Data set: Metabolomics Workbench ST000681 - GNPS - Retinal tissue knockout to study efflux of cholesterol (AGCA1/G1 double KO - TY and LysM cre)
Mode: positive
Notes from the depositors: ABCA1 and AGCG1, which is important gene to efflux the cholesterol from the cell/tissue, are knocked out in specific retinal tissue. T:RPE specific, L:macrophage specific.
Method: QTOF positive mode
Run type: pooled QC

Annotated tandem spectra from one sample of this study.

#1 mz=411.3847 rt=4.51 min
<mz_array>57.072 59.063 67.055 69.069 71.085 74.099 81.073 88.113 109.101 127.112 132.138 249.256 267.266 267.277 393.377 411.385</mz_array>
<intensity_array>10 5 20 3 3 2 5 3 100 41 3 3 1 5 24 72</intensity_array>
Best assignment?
Composition C26H51O3+; not identified further.
Assigned peaks: 67.055: C5H7+ | 109.101: C8H13+ | 127.112: C8H15O+ | 411.385: C26H51O3+ (precursor)

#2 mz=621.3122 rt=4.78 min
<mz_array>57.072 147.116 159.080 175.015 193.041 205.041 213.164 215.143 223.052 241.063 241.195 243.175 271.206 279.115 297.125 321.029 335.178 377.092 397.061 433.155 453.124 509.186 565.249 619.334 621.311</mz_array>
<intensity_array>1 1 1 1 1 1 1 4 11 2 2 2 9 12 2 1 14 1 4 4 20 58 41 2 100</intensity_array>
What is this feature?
C33H51O7P2+; most likely C33H50O7P2 as [M+H]+. No structure assigned.
Chance of each structure for C33H50O7P2 [M+H]+: CC(C)(C)c1ccc(OP2OCC3(CO2)COP(=O)(Oc2ccc(C(C)(C)C)cc2C(C)(C)C)OC3)c(C(C)(C)C)c1, p=0.30 | CC(C)(C)c1ccc(OP2(=O)OCC3(CO2)COP(=O)(c2ccc(C(C)(C)C)cc2C(C)(C)C)OC3)c(C(C)(C)C)c1 (in silico), p=0.04 | other, p=0.66
Assigned peaks: 215.143: C15H19O+ | 223.052: C11H12O3P+ | 271.206: C19H27O+ | 397.061: C17H19O7P2+ | 433.155: C19H31O7P2+ (C14H20 lost) | 453.124: C21H27O7P2+ (C12H24 lost) | 509.186: C25H35O7P2+ (C8H16 lost) | 565.249: C29H43O7P2+ (C4H8 lost) | 621.311: C33H51O7P2+ (precursor)

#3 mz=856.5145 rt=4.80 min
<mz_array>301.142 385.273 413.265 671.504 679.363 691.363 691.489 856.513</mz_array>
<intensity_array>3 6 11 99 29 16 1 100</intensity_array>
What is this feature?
phosphatidylserine; PS 42:10; C48H74NO10P; [M+H]+.
Assigned peaks: 679.363: C36H56O10P+ (C12H19N lost) | 691.363: C37H56O10P+ (C11H19N lost) | 856.513: C48H75NO10P+ (precursor)

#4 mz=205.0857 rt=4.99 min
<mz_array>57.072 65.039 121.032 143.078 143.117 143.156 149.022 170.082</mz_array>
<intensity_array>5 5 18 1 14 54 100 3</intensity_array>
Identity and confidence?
Composition C12H13O3+; not identified further. Class: Benzene and substituted derivatives. Possibly formed in the source.
Assigned peaks: 65.039: C5H5+ (C7H8O3 lost) | 149.022: C8H5O3+ (C4H8 lost)

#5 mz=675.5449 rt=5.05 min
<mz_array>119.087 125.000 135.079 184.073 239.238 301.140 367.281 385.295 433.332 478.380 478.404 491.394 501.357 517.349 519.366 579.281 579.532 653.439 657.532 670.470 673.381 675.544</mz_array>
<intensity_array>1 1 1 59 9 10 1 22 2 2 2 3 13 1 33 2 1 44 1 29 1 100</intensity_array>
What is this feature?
SM 32:1;O2, C37H75N2O6P, [M+H]+; sphingomyelin by its class-specific fragments.
Assigned peaks: 184.073: C5H15NO4P+ | 239.238: C16H31O+ | 491.394: C26H56N2O4P+ (C11H20O2 lost) | 675.544: C37H76N2O6P+ (precursor)

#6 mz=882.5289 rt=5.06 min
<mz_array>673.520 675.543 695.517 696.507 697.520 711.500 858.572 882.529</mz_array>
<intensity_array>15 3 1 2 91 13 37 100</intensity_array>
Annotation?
PS 44:11, C50H76NO10P, [M+H]+; phosphatidylserine by its class-specific fragments. Only the total of carbons and double bonds is known.

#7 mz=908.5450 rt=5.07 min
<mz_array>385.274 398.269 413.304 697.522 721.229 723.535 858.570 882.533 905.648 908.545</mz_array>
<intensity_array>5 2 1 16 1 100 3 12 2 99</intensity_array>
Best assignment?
Fragments are those of a phosphatidylserine. Mass fits PS 46:12, C52H78NO10P, as [M+H]+.
Assigned peaks: 882.533: C50H77NO10P+ (C2H2 lost) | 908.545: C52H79NO10P+ (precursor)

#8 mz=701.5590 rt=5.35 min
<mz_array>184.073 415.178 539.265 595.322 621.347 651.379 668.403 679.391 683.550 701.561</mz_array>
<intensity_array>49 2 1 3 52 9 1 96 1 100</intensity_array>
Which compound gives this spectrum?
Lipid: SM 34:2;O2 (C39H77N2O6P, [M+H]+).
Assigned peaks: 184.073: C5H15NO4P+ | 701.561: C39H78N2O6P+ (precursor)

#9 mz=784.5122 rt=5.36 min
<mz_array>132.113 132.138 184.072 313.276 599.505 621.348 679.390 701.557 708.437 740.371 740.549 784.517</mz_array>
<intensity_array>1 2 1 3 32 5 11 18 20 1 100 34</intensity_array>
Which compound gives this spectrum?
[M+H]+ of PS 36:4, C42H74NO10P (rule-based lipid annotation).
Assigned peaks: 599.505: C39H67O4+ (C3H8NO6P lost) | 784.517: C42H75NO10P+ (precursor)

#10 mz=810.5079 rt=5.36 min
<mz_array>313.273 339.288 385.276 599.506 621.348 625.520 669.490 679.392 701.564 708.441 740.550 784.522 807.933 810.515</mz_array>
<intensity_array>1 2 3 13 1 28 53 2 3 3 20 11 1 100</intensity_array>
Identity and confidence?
Lipid: PE 42:11 (C47H72NO8P, [M+H]+). Only the total of carbons and double bonds is known.
Assigned peaks: 339.288: C21H39O3+ | 625.520: C41H69O4+ (C6H4NO4P lost) | 669.490: C45H65O4+ (C2H8NO4P lost) | 679.392: C44H56O4P+ (C3H17NO4 lost) | 810.515: C47H73NO8P+ (precursor)

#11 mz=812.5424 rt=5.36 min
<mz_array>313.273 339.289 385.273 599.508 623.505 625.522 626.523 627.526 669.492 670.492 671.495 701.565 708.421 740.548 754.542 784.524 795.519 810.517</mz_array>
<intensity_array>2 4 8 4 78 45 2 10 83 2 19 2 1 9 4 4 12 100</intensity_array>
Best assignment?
Level 3: PG 38:6 | C44H75O10P | [M+NH4]+.
Assigned peaks: 625.522: C41H69O4+ (C3H10NO6P lost) | 795.519: C44H76O10P+ (NH3 lost)

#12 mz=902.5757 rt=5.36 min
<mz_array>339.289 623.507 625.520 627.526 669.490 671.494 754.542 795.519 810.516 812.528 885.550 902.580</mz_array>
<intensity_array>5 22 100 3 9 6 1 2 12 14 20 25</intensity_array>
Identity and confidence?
phosphatidylinositol; PI 38:5; C47H81O13P; [M+NH4]+. Only the total of carbons and double bonds is known.
Assigned peaks: 339.289: C21H39O3+ | 810.516: C40H77NO13P+ (C7H8 lost) | 885.550: C47H82O13P+ (NH3 lost) | 902.580: C47H85NO13P+ (precursor)

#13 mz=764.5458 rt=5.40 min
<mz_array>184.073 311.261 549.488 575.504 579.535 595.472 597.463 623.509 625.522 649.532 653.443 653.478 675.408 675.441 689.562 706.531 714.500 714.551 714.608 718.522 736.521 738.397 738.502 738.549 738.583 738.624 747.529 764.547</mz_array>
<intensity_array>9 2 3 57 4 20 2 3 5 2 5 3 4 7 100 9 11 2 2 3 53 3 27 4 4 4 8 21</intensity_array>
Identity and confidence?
Level 3: PG 34:2 | C40H75O10P | [M+NH4]+.
Assigned peaks: 575.504: C37H67O4+ (C3H12NO6P lost) | 579.535: C37H71O4+ (C3H8NO6P lost) | 653.443: C33H66O10P+ (C7H13N lost) | 764.547: C40H79NO10P+ (precursor)

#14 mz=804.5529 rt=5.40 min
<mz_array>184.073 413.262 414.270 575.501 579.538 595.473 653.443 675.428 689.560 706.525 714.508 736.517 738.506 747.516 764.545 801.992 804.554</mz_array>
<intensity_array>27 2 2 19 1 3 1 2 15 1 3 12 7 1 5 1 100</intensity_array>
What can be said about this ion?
[M+H]+ of PC 38:7, C46H78NO8P (rule-based lipid annotation).
Assigned peaks: 184.073: C5H15NO4P+ | 575.501: C37H67O4+ | 689.560: C43H78O4P+ (C3HNO4 lost) | 738.506: C41H73NO8P+ (C5H6 lost) | 804.554: C46H79NO8P+ (precursor)

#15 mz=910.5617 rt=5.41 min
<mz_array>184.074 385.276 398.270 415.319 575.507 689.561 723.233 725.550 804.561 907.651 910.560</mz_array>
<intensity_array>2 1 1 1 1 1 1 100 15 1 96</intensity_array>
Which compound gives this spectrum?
[M+H]+ of PS 46:11, C52H80NO10P (rule-based lipid annotation). Sum composition; the individual chains are not resolved.

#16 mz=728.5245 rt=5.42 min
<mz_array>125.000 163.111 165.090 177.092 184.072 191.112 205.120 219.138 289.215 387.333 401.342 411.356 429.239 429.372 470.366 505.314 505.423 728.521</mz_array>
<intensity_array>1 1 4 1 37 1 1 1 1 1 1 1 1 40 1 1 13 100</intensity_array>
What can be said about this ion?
phosphatidylcholine; PC 32:3; C40H74NO8P; [M+H]+.
Assigned peaks: 165.090: C10H13O2+ | 184.072: C5H15NO4P+ | 429.372: C29H49O2+ | 505.423: C32H57O4+ | 728.521: C40H75NO8P+ (precursor)

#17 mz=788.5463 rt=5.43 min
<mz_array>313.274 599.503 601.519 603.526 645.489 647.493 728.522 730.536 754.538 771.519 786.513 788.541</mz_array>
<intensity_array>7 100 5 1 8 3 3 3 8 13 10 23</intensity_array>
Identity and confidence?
Fragments are those of a phosphatidylglycerol (or its isomer BMP). Mass fits PG 36:4, C42H75O10P, as [M+NH4]+.
Assigned peaks: 313.274: C19H37O3+ | 599.503: C39H67O4+ (C3H12NO6P lost) | 601.519: C39H69O4+ (C3H10NO6P lost) | 771.519: C42H76O10P+ (NH3 lost) | 788.541: C42H79NO10P+ (precursor)

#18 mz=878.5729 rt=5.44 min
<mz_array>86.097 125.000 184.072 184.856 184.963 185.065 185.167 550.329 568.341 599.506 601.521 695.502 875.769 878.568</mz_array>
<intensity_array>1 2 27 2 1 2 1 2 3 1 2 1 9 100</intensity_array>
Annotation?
Lipid: PC 44:12 (C52H80NO8P, [M+H]+).
Assigned peaks: 125.000: C2H6O4P+ | 184.072: C5H15NO4P+ | 550.329: C30H49NO6P+ | 601.521: C39H69O4+ | 878.568: C52H81NO8P+ (precursor)

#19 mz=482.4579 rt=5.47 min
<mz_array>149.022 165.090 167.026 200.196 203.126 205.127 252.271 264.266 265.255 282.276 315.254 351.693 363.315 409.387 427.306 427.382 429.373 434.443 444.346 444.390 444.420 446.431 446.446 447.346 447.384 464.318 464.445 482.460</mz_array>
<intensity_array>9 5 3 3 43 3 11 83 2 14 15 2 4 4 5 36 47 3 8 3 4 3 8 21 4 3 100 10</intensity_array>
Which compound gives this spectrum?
Head-group and chain ions give ceramide: Cer 18:1;O2/12:0, C30H59NO3, [M+H]+.
Assigned peaks: 165.090: C10H13O2+ | 264.266: C18H34N+ | 464.445: C30H58NO2+ (H2O lost) | 482.460: C30H60NO3+ (precursor)

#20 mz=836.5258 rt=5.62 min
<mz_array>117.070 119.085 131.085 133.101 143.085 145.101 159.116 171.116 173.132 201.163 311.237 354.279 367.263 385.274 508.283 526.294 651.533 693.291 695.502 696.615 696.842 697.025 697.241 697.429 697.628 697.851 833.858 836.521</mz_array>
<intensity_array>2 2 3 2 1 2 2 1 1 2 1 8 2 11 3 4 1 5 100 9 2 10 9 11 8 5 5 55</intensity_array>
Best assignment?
phosphatidylethanolamine; PE 44:12; C49H74NO8P; [M+H]+.

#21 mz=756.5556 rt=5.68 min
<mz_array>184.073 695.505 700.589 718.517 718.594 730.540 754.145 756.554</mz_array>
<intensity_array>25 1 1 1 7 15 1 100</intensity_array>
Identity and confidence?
Fragments are those of a phosphatidylcholine. Mass fits PC 34:3, C42H78NO8P, as [M+H]+.
Assigned peaks: 184.073: C5H15NO4P+ | 695.505: C40H72O7P+ (C2H7NO lost) | 730.540: C40H77NO8P+ (C2H2 lost) | 756.554: C42H79NO8P+ (precursor)

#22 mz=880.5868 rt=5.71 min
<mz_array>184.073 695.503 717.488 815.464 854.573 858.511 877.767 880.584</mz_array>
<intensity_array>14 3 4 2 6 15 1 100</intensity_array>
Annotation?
phosphatidylcholine; PC 44:11; C52H82NO8P; [M+H]+. Only the total of carbons and double bonds is known.
Assigned peaks: 184.073: C5H15NO4P+ | 854.573: C50H81NO8P+ (C2H2 lost) | 880.584: C52H83NO8P+ (precursor)
